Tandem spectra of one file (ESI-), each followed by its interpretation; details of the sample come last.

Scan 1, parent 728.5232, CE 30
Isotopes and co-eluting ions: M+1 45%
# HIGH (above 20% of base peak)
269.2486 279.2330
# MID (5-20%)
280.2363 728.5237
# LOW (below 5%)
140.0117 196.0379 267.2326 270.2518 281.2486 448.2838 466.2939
Level 3: PE 17:0_18:2 | C40H76NO8P | [M-H]-. RT 12.9 min.
Assigned peaks: 728.5237 C40H75NO8P- (precursor); 466.2939 C22H45NO7P-; 279.2330 C18H31O2-; 269.2486 C17H33O2-

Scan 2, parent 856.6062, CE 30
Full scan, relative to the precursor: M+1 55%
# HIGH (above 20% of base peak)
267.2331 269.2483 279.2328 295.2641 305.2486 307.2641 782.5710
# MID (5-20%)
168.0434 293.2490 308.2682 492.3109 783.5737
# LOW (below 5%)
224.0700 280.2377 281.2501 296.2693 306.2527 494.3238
Level 3: PC 37:3 | C45H84NO8P | [M+CH3COO]-. RT 12.9 min.
Assigned peaks: 782.5710 C44H81NO8P- (C3H6O2 lost); 494.3238 C24H49NO7P-; 492.3109 C24H47NO7P-; 307.2641 C20H35O2-; 305.2486 C20H33O2-; 295.2641 C19H35O2-; 293.2490 C19H33O2-; 279.2328 C18H31O2-; 269.2483 C17H33O2-; 267.2331 C17H31O2-; 224.0700 C7H15NO5P-; 168.0434 C4H11NO4P-

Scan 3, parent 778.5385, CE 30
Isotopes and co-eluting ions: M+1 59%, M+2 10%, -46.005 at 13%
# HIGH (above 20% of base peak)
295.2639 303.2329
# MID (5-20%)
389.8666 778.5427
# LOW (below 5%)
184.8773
The ion is C44H77NO8P-. Class: Glycerophospholipids. RT 12.9 min.
Assigned peaks: 778.5427 C44H77NO8P- (precursor); 303.2329 C20H31O2-; 295.2639 C19H35O2-

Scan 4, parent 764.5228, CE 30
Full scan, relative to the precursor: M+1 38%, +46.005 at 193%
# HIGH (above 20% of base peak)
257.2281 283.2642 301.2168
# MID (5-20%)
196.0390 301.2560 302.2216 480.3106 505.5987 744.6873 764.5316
Fragments are those of a phosphatidylethanolamine. Mass fits PE 18:0_20:5, C43H76NO8P, as [M-H]-. RT 12.9 min.
Assigned peaks: 764.5316 C43H75NO8P- (precursor); 480.3106 C23H47NO7P-; 301.2168 C20H29O2-; 283.2642 C18H35O2-; 257.2281 C19H29-; 196.0390 C5H11NO5P-

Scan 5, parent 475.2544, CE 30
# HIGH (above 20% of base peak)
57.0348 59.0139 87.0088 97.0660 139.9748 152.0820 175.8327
The ion is C23H39O10-. RT 12.9 min.
Assigned peaks: 97.0660 C6H9O-; 87.0088 C3H3O3-; 59.0139 C2H3O2-; 57.0348 C3H5O-

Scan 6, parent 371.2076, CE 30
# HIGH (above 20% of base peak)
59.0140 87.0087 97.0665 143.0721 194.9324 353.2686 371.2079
The ion is C19H31O7-. RT 12.9 min.
Assigned peaks: 371.2079 C19H31O7- (precursor); 143.0721 C7H11O3-; 97.0665 C6H9O-; 87.0087 C3H3O3-; 59.0140 C2H3O2-

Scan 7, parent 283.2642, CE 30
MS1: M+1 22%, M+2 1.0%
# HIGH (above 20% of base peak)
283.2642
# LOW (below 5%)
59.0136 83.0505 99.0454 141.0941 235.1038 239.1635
C18H35O2-; most likely C18H36O2 as [M-H]-. No structure assigned. RT 12.9 min.
Assigned peaks: 283.2642 C18H35O2- (precursor); 99.0454 C5H7O2-; 83.0505 C5H7O-; 59.0136 C2H3O2-

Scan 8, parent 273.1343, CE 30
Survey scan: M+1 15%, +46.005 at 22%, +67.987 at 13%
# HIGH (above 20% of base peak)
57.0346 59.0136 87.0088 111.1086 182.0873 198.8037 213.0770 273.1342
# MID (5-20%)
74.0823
The ion is C13H21O6-. RT 12.9 min.
Assigned peaks: 273.1342 C13H21O6- (precursor); 213.0770 C10H13O5- (C3H8O lost); 87.0088 C3H3O3-; 59.0136 C2H3O2-; 57.0346 C3H5O-

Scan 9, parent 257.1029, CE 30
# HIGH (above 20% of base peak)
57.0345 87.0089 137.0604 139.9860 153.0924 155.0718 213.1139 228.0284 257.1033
The ion is C12H17O6-. RT 12.9 min.
Assigned peaks: 257.1033 C12H17O6- (precursor); 213.1139 C11H17O4- (CO2 lost); 155.0718 C8H11O3-; 153.0924 C9H13O2-; 137.0604 C8H9O2-; 87.0089 C3H3O3-; 57.0345 C3H5O-

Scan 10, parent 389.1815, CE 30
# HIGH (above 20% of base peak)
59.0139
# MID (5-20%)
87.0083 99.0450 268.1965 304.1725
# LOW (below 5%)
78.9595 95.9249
The ion is C18H29O9-. RT 12.9 min.
Assigned peaks: 99.0450 C5H7O2-; 87.0083 C3H3O3-; 59.0139 C2H3O2-

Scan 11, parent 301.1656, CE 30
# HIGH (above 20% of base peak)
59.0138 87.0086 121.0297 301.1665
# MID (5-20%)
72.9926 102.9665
The ion is C15H25O6-. RT 12.9 min.
Assigned peaks: 301.1665 C15H25O6- (precursor); 121.0297 C7H5O2-; 87.0086 C3H3O3-; 72.9926 C2HO3-; 59.0138 C2H3O2-

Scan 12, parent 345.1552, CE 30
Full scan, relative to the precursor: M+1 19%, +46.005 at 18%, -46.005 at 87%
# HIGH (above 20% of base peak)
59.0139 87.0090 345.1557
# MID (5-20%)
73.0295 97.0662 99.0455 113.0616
The ion is C16H25O8-. RT 12.9 min.
Assigned peaks: 345.1557 C16H25O8- (precursor); 113.0616 C6H9O2-; 99.0455 C5H7O2-; 97.0662 C6H9O-; 87.0090 C3H3O3-; 73.0295 C3H5O2-; 59.0139 C2H3O2-

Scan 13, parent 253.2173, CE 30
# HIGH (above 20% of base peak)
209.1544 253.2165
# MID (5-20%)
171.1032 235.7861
The ion is C16H29O2-. May be an in-source fragment. RT 13.0 min.
Assigned peaks: 253.2165 C16H29O2- (precursor); 209.1544 C13H21O2- (C3H8 lost)

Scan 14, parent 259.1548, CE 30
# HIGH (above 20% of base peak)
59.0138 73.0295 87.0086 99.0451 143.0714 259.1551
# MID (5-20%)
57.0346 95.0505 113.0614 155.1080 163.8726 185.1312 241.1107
The ion is C13H23O5-. RT 13.0 min.
Assigned peaks: 259.1551 C13H23O5- (precursor); 155.1080 C9H15O2-; 143.0714 C7H11O3-; 113.0614 C6H9O2-; 99.0451 C5H7O2-; 95.0505 C6H7O-; 87.0086 C3H3O3-; 73.0295 C3H5O2-; 59.0138 C2H3O2-; 57.0346 C3H5O-

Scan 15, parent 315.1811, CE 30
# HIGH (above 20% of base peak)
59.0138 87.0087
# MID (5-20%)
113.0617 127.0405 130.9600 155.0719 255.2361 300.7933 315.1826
The ion is C16H27O6-. RT 13.0 min.
Assigned peaks: 315.1826 C16H27O6- (precursor); 155.0719 C8H11O3-; 127.0405 C6H7O3-; 113.0617 C6H9O2-; 87.0087 C3H3O3-; 59.0138 C2H3O2-

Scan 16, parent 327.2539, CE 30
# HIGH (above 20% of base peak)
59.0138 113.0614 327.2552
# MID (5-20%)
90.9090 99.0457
The ion is C19H35O4-. RT 13.0 min.
Assigned peaks: 327.2552 C19H35O4- (precursor); 113.0614 C6H9O2-; 99.0457 C5H7O2-; 59.0138 C2H3O2-

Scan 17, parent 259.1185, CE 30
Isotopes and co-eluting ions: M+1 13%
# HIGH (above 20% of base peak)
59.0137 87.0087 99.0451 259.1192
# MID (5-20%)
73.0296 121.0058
The ion is C12H19O6-. RT 13.0 min.
Assigned peaks: 259.1192 C12H19O6- (precursor); 99.0451 C5H7O2-; 87.0087 C3H3O3-; 73.0296 C3H5O2-; 59.0137 C2H3O2-

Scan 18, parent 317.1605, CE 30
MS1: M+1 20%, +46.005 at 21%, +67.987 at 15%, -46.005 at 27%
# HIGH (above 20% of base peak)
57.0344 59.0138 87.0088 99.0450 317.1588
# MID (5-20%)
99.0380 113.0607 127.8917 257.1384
The ion is C15H25O7-. RT 13.0 min.
Assigned peaks: 317.1588 C15H25O7- (precursor); 113.0607 C6H9O2-; 99.0450 C5H7O2-; 87.0088 C3H3O3-; 59.0138 C2H3O2-; 57.0344 C3H5O-

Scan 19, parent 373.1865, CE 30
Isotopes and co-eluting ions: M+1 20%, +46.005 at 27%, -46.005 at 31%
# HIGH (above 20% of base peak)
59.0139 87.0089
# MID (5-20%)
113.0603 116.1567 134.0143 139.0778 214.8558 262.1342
The ion is C18H29O8-. RT 13.0 min.
Assigned peaks: 113.0603 C6H9O2-; 87.0089 C3H3O3-; 59.0139 C2H3O2-

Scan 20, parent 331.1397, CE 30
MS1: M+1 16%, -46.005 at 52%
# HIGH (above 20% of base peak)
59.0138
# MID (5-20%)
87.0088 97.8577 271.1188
The ion is C15H23O8-. RT 13.0 min.
Assigned peaks: 271.1188 C13H19O6- (C2H4O2 lost); 87.0088 C3H3O3-; 59.0138 C2H3O2-

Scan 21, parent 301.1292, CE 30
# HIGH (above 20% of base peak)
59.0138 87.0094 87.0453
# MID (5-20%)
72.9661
The ion is C14H21O7-. RT 13.0 min.
Assigned peaks: 87.0453 C4H7O2-; 87.0094 C3H3O3-; 59.0138 C2H3O2-

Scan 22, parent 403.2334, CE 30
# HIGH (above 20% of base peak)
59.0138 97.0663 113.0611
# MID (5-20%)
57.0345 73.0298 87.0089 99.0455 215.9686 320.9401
The ion is C20H35O8-. RT 13.0 min.
Assigned peaks: 113.0611 C6H9O2-; 99.0455 C5H7O2-; 97.0663 C6H9O-; 87.0089 C3H3O3-; 73.0298 C3H5O2-; 59.0138 C2H3O2-; 57.0345 C3H5O-

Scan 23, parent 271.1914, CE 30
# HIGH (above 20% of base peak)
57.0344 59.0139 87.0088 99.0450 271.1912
The ion is C15H27O4-. RT 13.0 min.
Assigned peaks: 271.1912 C15H27O4- (precursor); 99.0450 C5H7O2-; 87.0088 C3H3O3-; 59.0139 C2H3O2-; 57.0344 C3H5O-

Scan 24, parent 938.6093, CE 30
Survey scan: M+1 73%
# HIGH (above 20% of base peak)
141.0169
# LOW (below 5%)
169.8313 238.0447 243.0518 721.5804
Unassigned. RT 13.0 min.

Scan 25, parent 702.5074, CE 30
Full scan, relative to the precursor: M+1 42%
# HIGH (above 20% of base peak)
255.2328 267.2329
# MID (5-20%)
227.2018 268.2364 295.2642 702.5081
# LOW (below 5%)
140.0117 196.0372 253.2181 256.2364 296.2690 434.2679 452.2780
Head-group and chain ions give phosphatidylethanolamine: PE 16:0_17:1, C38H74NO8P, [M-H]-. RT 13.0 min.
Assigned peaks: 702.5081 C38H73NO8P- (precursor); 452.2780 C21H43NO7P-; 295.2642 C19H35O2-; 267.2329 C17H31O2-; 255.2328 C16H31O2-; 227.2018 C14H27O2-

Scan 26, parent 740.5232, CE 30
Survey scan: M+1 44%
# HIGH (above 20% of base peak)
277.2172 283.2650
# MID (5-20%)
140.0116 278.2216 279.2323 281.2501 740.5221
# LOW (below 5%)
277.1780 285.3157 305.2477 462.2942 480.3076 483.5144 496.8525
PE 18:0_18:3, C41H76NO8P, [M-H]-; phosphatidylethanolamine by its class-specific fragments. RT 13.0 min.
Assigned peaks: 740.5221 C41H75NO8P- (precursor); 283.2650 C18H35O2-; 279.2323 C18H31O2-; 277.2172 C18H29O2-; 140.0116 C2H7NO4P-

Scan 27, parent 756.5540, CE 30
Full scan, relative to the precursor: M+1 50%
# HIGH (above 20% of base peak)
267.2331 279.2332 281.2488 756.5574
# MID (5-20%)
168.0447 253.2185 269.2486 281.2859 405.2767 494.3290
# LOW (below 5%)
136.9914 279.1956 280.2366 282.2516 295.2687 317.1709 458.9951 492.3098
C42H79NO8P-; most likely C42H80NO8P as [M-H]-. No structure assigned. RT 13.0 min.
Assigned peaks: 756.5574 C42H79NO8P- (precursor); 405.2767 C21H42O5P-; 281.2859 C19H37O-; 281.2488 C18H33O2-; 279.2332 C18H31O2-; 269.2486 C17H33O2-; 267.2331 C17H31O2-; 168.0447 C11H6NO-

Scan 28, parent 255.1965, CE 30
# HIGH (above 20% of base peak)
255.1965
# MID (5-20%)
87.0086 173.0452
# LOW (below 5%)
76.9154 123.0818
The ion is C15H27O3-. RT 13.0 min.
Assigned peaks: 255.1965 C15H27O3- (precursor); 123.0818 C8H11O-; 87.0086 C3H3O3-

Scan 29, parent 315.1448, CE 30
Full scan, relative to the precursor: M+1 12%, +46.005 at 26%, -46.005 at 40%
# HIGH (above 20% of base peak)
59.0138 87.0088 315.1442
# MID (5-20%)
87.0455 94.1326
The ion is C15H23O7-. RT 13.0 min.
Assigned peaks: 315.1442 C15H23O7- (precursor); 87.0455 C4H7O2-; 87.0088 C3H3O3-; 59.0138 C2H3O2-

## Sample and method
Instrument: Thermo Orbitrap ID-X Tribrid
Method: negative mode lipidomics, C18
Run type: pooled QC
Sample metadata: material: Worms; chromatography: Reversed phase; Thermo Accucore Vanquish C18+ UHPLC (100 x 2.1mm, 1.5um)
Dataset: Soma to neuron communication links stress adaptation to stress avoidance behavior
